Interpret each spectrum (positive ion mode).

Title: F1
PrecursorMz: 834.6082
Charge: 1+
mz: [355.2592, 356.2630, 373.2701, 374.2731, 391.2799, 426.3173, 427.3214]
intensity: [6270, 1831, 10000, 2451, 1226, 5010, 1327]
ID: The ion is C48H84NO10+. Confidence 0.97. Retention time: 5.5 min.
Peak assignments: m/z 355.2592 C24H35O2+ | m/z 373.2701 C24H37O3+ | m/z 391.2799 C24H39O4+

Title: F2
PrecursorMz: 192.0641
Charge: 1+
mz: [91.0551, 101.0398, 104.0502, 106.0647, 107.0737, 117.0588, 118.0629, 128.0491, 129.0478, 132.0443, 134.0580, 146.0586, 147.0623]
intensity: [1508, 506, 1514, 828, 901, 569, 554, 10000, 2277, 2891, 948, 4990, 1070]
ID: [M+H]+ of C10H9NO3. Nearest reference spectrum (2-oxo-2,3-dihydro-1H-indol-3-yl)acetic acid, O=C(O)CC1C(=O)Nc2ccccc21; the fit is partial, so an isomer is as likely. Could also be 2-oxo-1,2,3,4-tetrahydroquinoline-4-carboxylic acid (O=C1CC(C(=O)O)c2ccccc2N1). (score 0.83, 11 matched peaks). Retention time: 3.1 min.
Peak assignments: m/z 91.0551 C7H7+ | m/z 104.0502 C7H6N+ (C3H4O3 lost) | m/z 128.0491 C9H6N+ (CH2O2 + H2O lost) | m/z 132.0443 C8H6NO+ (C2H4O2 lost) | m/z 146.0586 C9H8NO+ (CH2O2 lost)

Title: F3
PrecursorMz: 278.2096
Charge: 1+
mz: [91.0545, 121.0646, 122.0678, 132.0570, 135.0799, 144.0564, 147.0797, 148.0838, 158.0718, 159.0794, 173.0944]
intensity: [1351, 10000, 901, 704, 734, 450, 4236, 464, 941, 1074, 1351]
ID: Putatively Venlafaxine (C17H27NO2, [M+H]+): COc1ccc(C(CN(C)C)C2(O)CCCCC2)cc1. Retention time: 4.0 min.
Peak assignments: m/z 121.0646 C8H9O+ | m/z 135.0799 C9H11O+ | m/z 147.0797 C10H11O+

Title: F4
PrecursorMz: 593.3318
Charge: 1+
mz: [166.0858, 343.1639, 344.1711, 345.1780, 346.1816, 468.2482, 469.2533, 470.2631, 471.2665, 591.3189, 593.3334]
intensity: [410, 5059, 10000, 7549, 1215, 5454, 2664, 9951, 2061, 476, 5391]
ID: Likely formula C33H44N4O6 ([M+H]+, ion C33H45N4O6+). Confidence 0.99. Retention time: 4.4 min.
Peak assignments: m/z 166.0858 C9H12NO2+ | m/z 343.1639 C19H23N2O4+ | m/z 470.2631 C26H36N3O5+ | m/z 593.3334 C33H45N4O6+ (precursor)
Candidates for C33H44N4O6 [M+H]+, with the chance of each: Urobilinogen, CCC1=C(C)C(Cc2[nH]c(Cc3[nH]c(CC4NC(=O)C(C)=C4CC)c(C)c3CCC(=O)O)c(CCC(=O)O)c2C)NC1=O 49% | CCC1=C(C)C(Cc2[nH]c(Cc3[nH]c(CC4NC(=O)C(CC)=C4C)c(C)c3CCC(=O)O)c(CCC(=O)O)c2C)NC1=O 3% | CCC=C(C)C(Cc1[nH]c(C=C2N=C(CC3NC(=O)C(C)=C3CC)C(C)=C2CCC(=O)O)c(CCC(=O)O)c1C)NC=O 3% | none of these 45%

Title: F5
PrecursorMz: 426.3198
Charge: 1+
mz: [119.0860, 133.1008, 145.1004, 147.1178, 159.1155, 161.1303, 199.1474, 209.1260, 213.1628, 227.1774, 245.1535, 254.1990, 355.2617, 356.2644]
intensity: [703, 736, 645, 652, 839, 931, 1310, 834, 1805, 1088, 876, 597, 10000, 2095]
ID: Formula C24H40O5, ion [M+NH4]+. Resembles cholic acid (CC(CCC(=O)O)C1CCC2C3C(O)CC4CC(O)CCC4(C)C3CC(O)C12C) but not peak for peak; possibly an isomer. Co-elutes with F1, which gives this ion as a fragment: possibly formed in the source. Retention time: 5.5 min.
Peak assignments: m/z 119.0860 C9H11+ | m/z 133.1008 C10H13+ | m/z 145.1004 C11H13+ | m/z 159.1155 C12H15+ | m/z 199.1474 C15H19+ | m/z 213.1628 C16H21+ | m/z 227.1774 C17H23+ | m/z 355.2617 C24H35O2+ (H9NO3 lost)

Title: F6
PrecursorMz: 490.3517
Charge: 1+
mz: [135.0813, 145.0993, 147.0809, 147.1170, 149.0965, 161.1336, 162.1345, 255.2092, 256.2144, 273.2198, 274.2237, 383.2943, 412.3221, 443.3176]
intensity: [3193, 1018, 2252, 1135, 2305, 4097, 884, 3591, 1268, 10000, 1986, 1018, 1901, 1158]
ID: Likely formula C29H47NO5 ([M+H]+, ion C29H48NO5+). Likely class: Steroids and steroid derivatives. Confidence 0.94. Retention time: 4.7 min.
Peak assignments: m/z 145.0993 C11H13+ | m/z 147.0809 C10H11O+ | m/z 147.1170 C11H15+ | m/z 149.0965 C10H13O+ | m/z 255.2092 C19H27+ | m/z 273.2198 C19H29O+ | m/z 383.2943 C26H39O2+ | m/z 412.3221 C27H42NO2+ (C2H6O3 lost)
Candidates for C29H47NO5 [M+H]+, with the chance of each: CC(=O)OC1CC(CO)CNC12OC1CC3C4CCC5CC(O)CCC5(C)C4CCC3(C)C1C2C (in silico) 10% | none of these 90%

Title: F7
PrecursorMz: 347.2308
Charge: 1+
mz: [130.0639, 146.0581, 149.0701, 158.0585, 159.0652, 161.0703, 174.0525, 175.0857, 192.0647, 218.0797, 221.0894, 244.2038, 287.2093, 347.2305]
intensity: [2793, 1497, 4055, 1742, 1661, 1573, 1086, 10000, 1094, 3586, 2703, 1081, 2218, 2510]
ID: Likely formula C20H30N2O3 ([M+H]+, ion C20H31N2O3+). Confidence 0.87. Retention time: 5.5 min.
Peak assignments: m/z 130.0639 C9H8N+ | m/z 149.0701 C8H9N2O+ | m/z 158.0585 C10H8NO+ | m/z 161.0703 C9H9N2O+ | m/z 175.0857 C10H11N2O+ | m/z 192.0647 C10H10NO3+ | m/z 218.0797 C12H12NO3+ | m/z 221.0894 C11H13N2O3+ | m/z 244.2038 C17H26N+ | m/z 287.2093 C18H27N2O+ (C2H4O2 lost) | m/z 347.2305 C20H31N2O3+ (precursor)

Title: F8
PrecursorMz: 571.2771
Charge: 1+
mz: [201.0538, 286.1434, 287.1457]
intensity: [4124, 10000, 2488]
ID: The ion is C34H39N2O6+. Likely class: Benzodioxoles. Confidence 1.00. Retention time: 5.9 min.
Peak assignments: m/z 201.0538 C12H9O3+ | m/z 286.1434 C17H20NO3+

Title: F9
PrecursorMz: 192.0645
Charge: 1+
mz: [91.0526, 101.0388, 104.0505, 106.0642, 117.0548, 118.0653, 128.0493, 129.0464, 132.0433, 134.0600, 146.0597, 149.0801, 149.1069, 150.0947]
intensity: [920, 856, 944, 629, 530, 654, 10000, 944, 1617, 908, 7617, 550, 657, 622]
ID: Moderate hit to (2-oxo-2,3-dihydro-1H-indol-3-yl)acetic acid, O=C(O)CC1C(=O)Nc2ccccc21; C10H9NO3 as [M+H]+. The formula is firmer than the structure. Could also be 2-oxo-1,2,3,4-tetrahydroquinoline-4-carboxylic acid (O=C1CC(C(=O)O)c2ccccc2N1). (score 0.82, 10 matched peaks). Retention time: 3.1 min.
Peak assignments: m/z 91.0526 C7H7+ | m/z 101.0388 C8H5+ (C2H5NO3 lost) | m/z 118.0653 C8H8N+ (C2H2O3 lost) | m/z 128.0493 C9H6N+ (CH2O2 + H2O lost) | m/z 132.0433 C8H6NO+ (C2H4O2 lost) | m/z 146.0597 C9H8NO+ (CH2O2 lost)

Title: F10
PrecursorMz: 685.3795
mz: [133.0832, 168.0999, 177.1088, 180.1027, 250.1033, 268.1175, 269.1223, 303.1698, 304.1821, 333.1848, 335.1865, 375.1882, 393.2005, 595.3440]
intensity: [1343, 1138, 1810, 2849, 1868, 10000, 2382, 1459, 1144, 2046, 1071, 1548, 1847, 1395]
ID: Unknown. Retention time: 4.8 min.

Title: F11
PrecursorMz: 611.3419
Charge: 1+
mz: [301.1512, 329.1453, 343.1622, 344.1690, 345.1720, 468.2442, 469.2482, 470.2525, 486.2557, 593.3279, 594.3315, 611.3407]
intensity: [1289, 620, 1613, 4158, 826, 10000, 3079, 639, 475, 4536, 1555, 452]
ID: Likely formula C33H46N4O7 ([M+H]+, ion C33H47N4O7+). Confidence 0.99. Retention time: 4.3 min.
Peak assignments: m/z 329.1453 C13H21N4O6+ | m/z 344.1690 C16H26NO7+ | m/z 468.2442 C26H34N3O5+ | m/z 486.2557 C26H36N3O6+ | m/z 593.3279 C33H45N4O6+ (H2O lost) | m/z 611.3407 C33H47N4O7+ (precursor)
Candidates for C33H46N4O7 [M+H]+, with the chance of each: CCC1C(C=C2NC(Cc3[nH]c(CC4NC(=O)C(C(C)O)=C4C)c(C)c3CCC(=O)O)=C(CCC(=O)O)C2C)NC(=O)C1C 6% | CC=C1C(O)NC(Cc2[nH]c(C=c3[nH]c(=C(O)C4NC(=O)C(C)C4CC)c(C)c3CCC(=O)O)c(CCC(=O)O)c2C)C1C 6% | none of these 88%

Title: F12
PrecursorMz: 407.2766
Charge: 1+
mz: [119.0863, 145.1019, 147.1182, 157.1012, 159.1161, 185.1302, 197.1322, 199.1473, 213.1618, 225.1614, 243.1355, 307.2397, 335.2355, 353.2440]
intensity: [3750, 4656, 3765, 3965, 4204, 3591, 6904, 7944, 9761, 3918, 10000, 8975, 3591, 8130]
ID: C24H38O5, [M+H]+: 3-alpha-7-beta-12-keto or an isomer (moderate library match). C1C(O)C2C(CC(=O)C3(C)C(C(C)CCC(=O)O)CCC23)C2(C)CCC(O)CC12. Retention time: 5.2 min.
Peak assignments: m/z 119.0863 C9H11+ | m/z 157.1012 C12H13+ | m/z 159.1161 C12H15+ | m/z 185.1302 C14H17+ | m/z 197.1322 C15H17+ | m/z 199.1473 C15H19+ | m/z 213.1618 C16H21+ | m/z 307.2397 C23H31+ | m/z 335.2355 C24H31O+ (H8O4 lost) | m/z 353.2440 C24H33O2+ (3 H2O lost)

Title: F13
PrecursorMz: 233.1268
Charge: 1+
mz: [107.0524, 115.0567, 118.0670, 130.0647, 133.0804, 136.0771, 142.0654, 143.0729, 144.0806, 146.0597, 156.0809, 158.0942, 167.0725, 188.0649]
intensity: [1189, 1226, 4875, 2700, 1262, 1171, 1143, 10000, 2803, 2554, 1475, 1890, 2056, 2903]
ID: The ion is C13H17N2O2+. Confidence 0.98. Retention time: 2.8 min.
Peak assignments: m/z 130.0647 C9H8N+ | m/z 142.0654 C10H8N+ (C3H9NO2 lost) | m/z 144.0806 C10H10N+ (C3H7NO2 lost) | m/z 146.0597 C9H8NO+ (C4H9NO lost) | m/z 156.0809 C11H10N+ (C2H7NO2 lost)

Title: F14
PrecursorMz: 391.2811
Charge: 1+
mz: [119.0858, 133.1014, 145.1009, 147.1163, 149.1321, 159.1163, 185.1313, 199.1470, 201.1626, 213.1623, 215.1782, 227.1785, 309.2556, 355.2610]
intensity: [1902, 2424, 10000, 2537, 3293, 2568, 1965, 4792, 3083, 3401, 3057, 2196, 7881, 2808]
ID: 12-Ketolithocholic acid, C24H38O4, [M+H]+, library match (level 2). SMILES CC(CCC(=O)O)C1CCC2C3CCC4CC(O)CCC4(C)C3CC(=O)C12C. Retention time: 6.0 min.
Peak assignments: m/z 119.0858 C9H11+ | m/z 133.1014 C10H13+ | m/z 145.1009 C11H13+ | m/z 147.1163 C11H15+ | m/z 149.1321 C11H17+ | m/z 159.1163 C12H15+ | m/z 185.1313 C14H17+ | m/z 199.1470 C15H19+ | m/z 201.1626 C15H21+ | m/z 213.1623 C16H21+ | m/z 215.1782 C16H23+ | m/z 227.1785 C17H23+ | m/z 309.2556 C23H33+ (CH6O4 lost) | m/z 355.2610 C24H35O2+ (2 H2O lost)

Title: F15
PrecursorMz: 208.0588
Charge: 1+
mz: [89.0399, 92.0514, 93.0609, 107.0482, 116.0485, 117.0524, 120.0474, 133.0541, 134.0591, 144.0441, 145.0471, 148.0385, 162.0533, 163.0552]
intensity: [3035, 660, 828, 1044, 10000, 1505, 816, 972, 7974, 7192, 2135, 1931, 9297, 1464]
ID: Likely formula C10H9NO4 ([M+H]+, ion C10H10NO4+). Confidence 0.96. Retention time: 3.0 min.
Peak assignments: m/z 107.0482 C7H7O+ | m/z 116.0485 C8H6N+ (C2H4O4 lost) | m/z 134.0591 C8H8NO+ (C2H2O3 lost) | m/z 144.0441 C9H6NO+ (CH2O2 + H2O lost) | m/z 148.0385 C8H6NO2+ (C2H4O2 lost) | m/z 162.0533 C9H8NO2+ (CH2O2 lost)
Candidates for C10H9NO4 [M+H]+, with the chance of each: 2-(7-hydroxy-2-oxo-1,3-dihydroindol-3-yl)acetic acid, O=C(O)CC1C(=O)Nc2c(O)cccc21 14% | 2-(6-hydroxy-2-oxo-1,3-dihydroindol-3-yl)acetic acid, O=C(O)CC1C(=O)Nc2cc(O)ccc21 5% | 2-(5-hydroxy-2-oxo-1,3-dihydroindol-3-yl)acetic acid, O=C(O)CC1C(=O)Nc2ccc(O)cc21 (in silico) 3% | none of these 78%

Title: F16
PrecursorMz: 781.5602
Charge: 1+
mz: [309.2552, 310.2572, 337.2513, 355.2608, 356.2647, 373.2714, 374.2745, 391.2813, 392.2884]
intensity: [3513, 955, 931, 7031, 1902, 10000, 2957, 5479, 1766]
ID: The ion is C48H77O8+. Confidence 1.00. Retention time: 5.9 min.
Peak assignments: m/z 309.2552 C23H33+ | m/z 337.2513 C24H33O+ | m/z 355.2608 C24H35O2+ | m/z 373.2714 C24H37O3+ | m/z 391.2813 C24H39O4+

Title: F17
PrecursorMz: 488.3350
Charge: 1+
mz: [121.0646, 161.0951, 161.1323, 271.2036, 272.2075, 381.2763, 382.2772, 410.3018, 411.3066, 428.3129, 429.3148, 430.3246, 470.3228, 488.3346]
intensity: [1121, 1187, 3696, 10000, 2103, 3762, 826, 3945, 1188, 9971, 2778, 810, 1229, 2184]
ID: Likely formula C29H45NO5 ([M+H]+, ion C29H46NO5+). Confidence 0.97. Retention time: 5.2 min.
Peak assignments: m/z 121.0646 C8H9O+ | m/z 161.0951 C11H13O+ | m/z 161.1323 C12H17+ | m/z 271.2036 C19H27O+ | m/z 381.2763 C26H37O2+ | m/z 410.3018 C27H40NO2+ (C2H6O3 lost) | m/z 428.3129 C27H42NO3+ (C2H4O2 lost) | m/z 470.3228 C29H44NO4+ (H2O lost) | m/z 488.3346 C29H46NO5+ (precursor)

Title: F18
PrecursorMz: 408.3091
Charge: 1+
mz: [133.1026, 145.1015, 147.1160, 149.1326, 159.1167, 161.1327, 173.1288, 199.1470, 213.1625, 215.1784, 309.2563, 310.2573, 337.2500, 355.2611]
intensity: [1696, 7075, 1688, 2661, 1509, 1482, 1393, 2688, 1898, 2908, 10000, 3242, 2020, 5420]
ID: [M+NH4]+ of C24H38O4. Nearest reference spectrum 12-Ketolithocholic acid, CC(CCC(=O)O)C1CCC2C3CCC4CC(O)CCC4(C)C3CC(=O)C12C; the fit is partial, so an isomer is as likely. Retention time: 6.0 min.
Peak assignments: m/z 145.1015 C11H13+ | m/z 147.1160 C11H15+ | m/z 149.1326 C11H17+ | m/z 159.1167 C12H15+ | m/z 161.1327 C12H17+ | m/z 199.1470 C15H19+ | m/z 213.1625 C16H21+ | m/z 215.1784 C16H23+ | m/z 309.2563 C23H33+ (CH9NO4 lost) | m/z 337.2500 C24H33O+ (H9NO3 lost) | m/z 355.2611 C24H35O2+ (2 H2O + NH3 lost)

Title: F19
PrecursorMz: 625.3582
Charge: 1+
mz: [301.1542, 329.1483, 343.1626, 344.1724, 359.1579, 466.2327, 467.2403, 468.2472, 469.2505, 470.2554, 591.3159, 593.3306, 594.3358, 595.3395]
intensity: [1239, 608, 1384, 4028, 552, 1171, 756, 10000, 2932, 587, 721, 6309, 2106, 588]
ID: Likely formula C34H48N4O7 ([M+H]+, ion C34H49N4O7+). Confidence 0.93. Retention time: 4.4 min.
Peak assignments: m/z 301.1542 C17H21N2O3+ | m/z 329.1483 C18H21N2O4+ | m/z 344.1724 C22H22N3O+ | m/z 359.1579 C19H23N2O5+ | m/z 467.2403 C28H35O6+ | m/z 468.2472 C26H34N3O5+ | m/z 591.3159 C33H43N4O6+ (CH6O lost) | m/z 593.3306 C33H45N4O6+ (CH4O lost)

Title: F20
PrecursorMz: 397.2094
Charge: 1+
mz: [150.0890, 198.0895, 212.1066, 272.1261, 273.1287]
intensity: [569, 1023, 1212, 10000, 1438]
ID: The ion is C23H29N2O4+. Confidence 0.97. Retention time: 4.0 min.
Peak assignments: m/z 198.0895 C13H12NO+ | m/z 212.1066 C14H14NO+ | m/z 272.1261 C16H18NO3+

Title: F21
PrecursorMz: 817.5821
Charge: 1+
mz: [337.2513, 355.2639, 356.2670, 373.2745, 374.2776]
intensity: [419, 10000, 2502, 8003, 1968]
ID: The ion is C48H81O10+. Likely class: Steroids and steroid derivatives. Confidence 1.00. Retention time: 5.5 min.
Peak assignments: m/z 337.2513 C24H33O+ | m/z 355.2639 C24H35O2+ | m/z 373.2745 C24H37O3+
Candidates for C24H40O5 [2M+H]+, with the chance of each: cholic acid, CC(CCC(=O)O)C1CCC2C3C(O)CC4CC(O)CCC4(C)C3CC(O)C12C 30% | none of these 70%

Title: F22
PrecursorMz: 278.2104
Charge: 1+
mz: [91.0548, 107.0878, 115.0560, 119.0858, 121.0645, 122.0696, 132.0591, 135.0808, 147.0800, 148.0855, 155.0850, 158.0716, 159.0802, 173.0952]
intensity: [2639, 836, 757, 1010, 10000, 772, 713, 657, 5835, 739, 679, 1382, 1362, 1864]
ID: The ion is C17H28NO2+. Likely class: Phenol ethers. Confidence 1.00. Retention time: 3.9 min.
Peak assignments: m/z 91.0548 C7H7+ | m/z 119.0858 C9H11+ | m/z 121.0645 C8H9O+ | m/z 135.0808 C9H11O+ | m/z 147.0800 C10H11O+

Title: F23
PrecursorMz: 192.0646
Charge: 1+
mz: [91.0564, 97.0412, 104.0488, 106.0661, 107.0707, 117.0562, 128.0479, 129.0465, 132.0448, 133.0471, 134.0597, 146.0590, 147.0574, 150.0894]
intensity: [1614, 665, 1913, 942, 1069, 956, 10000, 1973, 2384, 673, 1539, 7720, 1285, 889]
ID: [M+H]+ of C10H9NO3. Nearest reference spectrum (2-oxo-2,3-dihydro-1H-indol-3-yl)acetic acid, C1(=O)Nc2ccccc2C1CC(=O)O; the fit is partial, so an isomer is as likely. Alternative with the same formula: 2-oxo-1,2,3,4-tetrahydroquinoline-4-carboxylic acid (O=C1CC(C(=O)O)c2ccccc2N1). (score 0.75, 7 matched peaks). Retention time: 3.0 min.
Peak assignments: m/z 104.0488 C7H6N+ (C3H4O3 lost) | m/z 128.0479 C9H6N+ (CH2O2 + H2O lost) | m/z 132.0448 C8H6NO+ (C2H4O2 lost) | m/z 146.0590 C9H8NO+ (CH2O2 lost)

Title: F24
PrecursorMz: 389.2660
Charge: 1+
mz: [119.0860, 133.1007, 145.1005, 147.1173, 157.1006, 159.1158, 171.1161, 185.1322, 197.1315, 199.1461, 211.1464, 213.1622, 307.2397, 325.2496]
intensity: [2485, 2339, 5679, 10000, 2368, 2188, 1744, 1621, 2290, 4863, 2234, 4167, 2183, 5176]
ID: The ion is C24H37O4+. Confidence 1.00. Retention time: 6.0 min.
Peak assignments: m/z 119.0860 C9H11+ | m/z 133.1007 C10H13+ | m/z 145.1005 C11H13+ | m/z 147.1173 C11H15+ | m/z 157.1006 C12H13+ | m/z 159.1158 C12H15+ | m/z 171.1161 C13H15+ | m/z 185.1322 C14H17+ | m/z 197.1315 C15H17+ | m/z 199.1461 C15H19+ | m/z 211.1464 C16H19+ | m/z 213.1622 C16H21+ | m/z 307.2397 C23H31+ (CH6O4 lost) | m/z 325.2496 C23H33O+ (CH2O2 + H2O lost)

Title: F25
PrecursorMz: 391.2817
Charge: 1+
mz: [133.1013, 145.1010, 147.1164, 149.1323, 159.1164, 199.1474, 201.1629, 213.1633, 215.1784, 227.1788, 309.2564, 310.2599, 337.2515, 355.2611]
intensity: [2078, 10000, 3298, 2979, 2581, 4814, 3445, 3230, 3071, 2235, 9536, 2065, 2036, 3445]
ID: [M+H]+, C24H38O4, CC(CCC(=O)O)C1CCC2C3CCC4CC(O)CCC4(C)C3CC(=O)C12C, 12-Ketolithocholic acid [level 2]. Retention time: 5.9 min.
Peak assignments: m/z 133.1013 C10H13+ | m/z 145.1010 C11H13+ | m/z 147.1164 C11H15+ | m/z 149.1323 C11H17+ | m/z 159.1164 C12H15+ | m/z 199.1474 C15H19+ | m/z 201.1629 C15H21+ | m/z 213.1633 C16H21+ | m/z 215.1784 C16H23+ | m/z 227.1788 C17H23+ | m/z 309.2564 C23H33+ (CH6O4 lost) | m/z 337.2515 C24H33O+ (3 H2O lost) | m/z 355.2611 C24H35O2+ (2 H2O lost)

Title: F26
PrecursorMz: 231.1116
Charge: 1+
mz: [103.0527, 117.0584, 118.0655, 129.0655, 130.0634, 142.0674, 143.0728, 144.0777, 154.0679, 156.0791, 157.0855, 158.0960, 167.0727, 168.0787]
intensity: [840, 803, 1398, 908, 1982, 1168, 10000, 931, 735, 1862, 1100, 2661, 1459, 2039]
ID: Putatively Tetrahydroharman-3-carboxylic acid (C13H14N2O2, [M+H]+): CC1NC(C(=O)O)Cc2c1[nH]c1ccccc21. Retention time: 3.2 min.
Peak assignments: m/z 103.0527 C8H7+ | m/z 118.0655 C8H8N+ | m/z 129.0655 C5H9N2O2+ | m/z 130.0634 C9H8N+ indolylmethyl (quinolinium) | m/z 156.0791 C11H10N+ (C2H5NO2 lost) | m/z 158.0960 C11H12N+ (C2H3NO2 lost)

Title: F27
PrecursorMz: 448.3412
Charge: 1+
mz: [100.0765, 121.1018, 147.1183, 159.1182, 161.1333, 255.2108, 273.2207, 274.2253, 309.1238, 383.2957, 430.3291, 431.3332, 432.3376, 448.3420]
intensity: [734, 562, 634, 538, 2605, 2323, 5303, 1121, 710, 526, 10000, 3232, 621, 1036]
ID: The ion is C27H46NO4+. Likely class: Steroids and steroid derivatives. Confidence 1.00. Retention time: 4.3 min.
Peak assignments: m/z 100.0765 C5H10NO+ | m/z 121.1018 C9H13+ | m/z 255.2108 C19H27+ | m/z 273.2207 C19H29O+ | m/z 383.2957 C26H39O2+ (CH7NO2 lost) | m/z 430.3291 C27H44NO3+ (H2O lost) | m/z 448.3420 C27H46NO4+ (precursor)

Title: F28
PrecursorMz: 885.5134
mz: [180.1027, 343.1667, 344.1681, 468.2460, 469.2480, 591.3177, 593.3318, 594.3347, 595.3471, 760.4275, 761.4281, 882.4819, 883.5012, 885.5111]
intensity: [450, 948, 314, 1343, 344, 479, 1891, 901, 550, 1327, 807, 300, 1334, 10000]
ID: Unassigned. Retention time: 5.0 min.

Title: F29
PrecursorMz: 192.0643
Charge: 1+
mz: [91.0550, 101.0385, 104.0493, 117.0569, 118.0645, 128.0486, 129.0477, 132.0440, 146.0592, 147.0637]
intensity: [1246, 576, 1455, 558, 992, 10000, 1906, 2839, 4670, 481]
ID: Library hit: (2-oxo-2,3-dihydro-1H-indol-3-yl)acetic acid; C10H9NO3; [M+H]+; O=C(O)CC1C(=O)Nc2ccccc21. The spectrum does not separate it from 2-oxo-1,2,3,4-tetrahydroquinoline-4-carboxylic acid (O=C1CC(C(=O)O)c2ccccc2N1). Retention time: 3.3 min.
Peak assignments: m/z 91.0550 C7H7+ | m/z 101.0385 C8H5+ (C2H5NO3 lost) | m/z 104.0493 C7H6N+ (C3H4O3 lost) | m/z 118.0645 C8H8N+ (C2H2O3 lost) | m/z 128.0486 C9H6N+ (CH2O2 + H2O lost) | m/z 132.0440 C8H6NO+ (C2H4O2 lost) | m/z 146.0592 C9H8NO+ (CH2O2 lost)

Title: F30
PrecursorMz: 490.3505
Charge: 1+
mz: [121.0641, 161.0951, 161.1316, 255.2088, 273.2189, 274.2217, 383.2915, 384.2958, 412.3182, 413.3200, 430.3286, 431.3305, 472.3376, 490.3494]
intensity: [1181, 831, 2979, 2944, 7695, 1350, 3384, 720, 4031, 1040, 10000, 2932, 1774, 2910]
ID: Likely formula C29H47NO5 ([M+H]+, ion C29H48NO5+). Confidence 0.94. Retention time: 4.9 min.
Peak assignments: m/z 121.0641 C8H9O+ | m/z 161.0951 C11H13O+ | m/z 161.1316 C12H17+ | m/z 255.2088 C19H27+ | m/z 273.2189 C19H29O+ | m/z 383.2915 C26H39O2+ | m/z 412.3182 C27H42NO2+ (C2H6O3 lost) | m/z 430.3286 C27H44NO3+ (C2H4O2 lost) | m/z 472.3376 C29H46NO4+ (H2O lost) | m/z 490.3494 C29H48NO5+ (precursor)
Candidates for C29H47NO5 [M+H]+, with the chance of each: CC(=O)OC1CC(CO)CNC12OC1CC3C4CCC5CC(O)CCC5(C)C4CCC3(C)C1C2C (in silico) 15% | CC(=O)OC1CCC2(C)C(CCC3C2CCC2(C)C3CC3OC4(NCC(CO)CC4O)C(C)C32)C1 (in silico) 3% | none of these 82%

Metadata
Listed for the study as a whole: Homo sapiens, Bacteria
Acquired on: Orbitrap Fusion
Preparation in this study: Fecal samples; TMT MS3 quantitative proteomics on Orbitrap Fusion; metabolomics by LC-MS/MS on Bruker Maxis qTOF.
Title: UC Severity Multiomics MSV000082094
Keywords: Ulcerative Colitis, Metaproteomics, Quantitative Proteomics
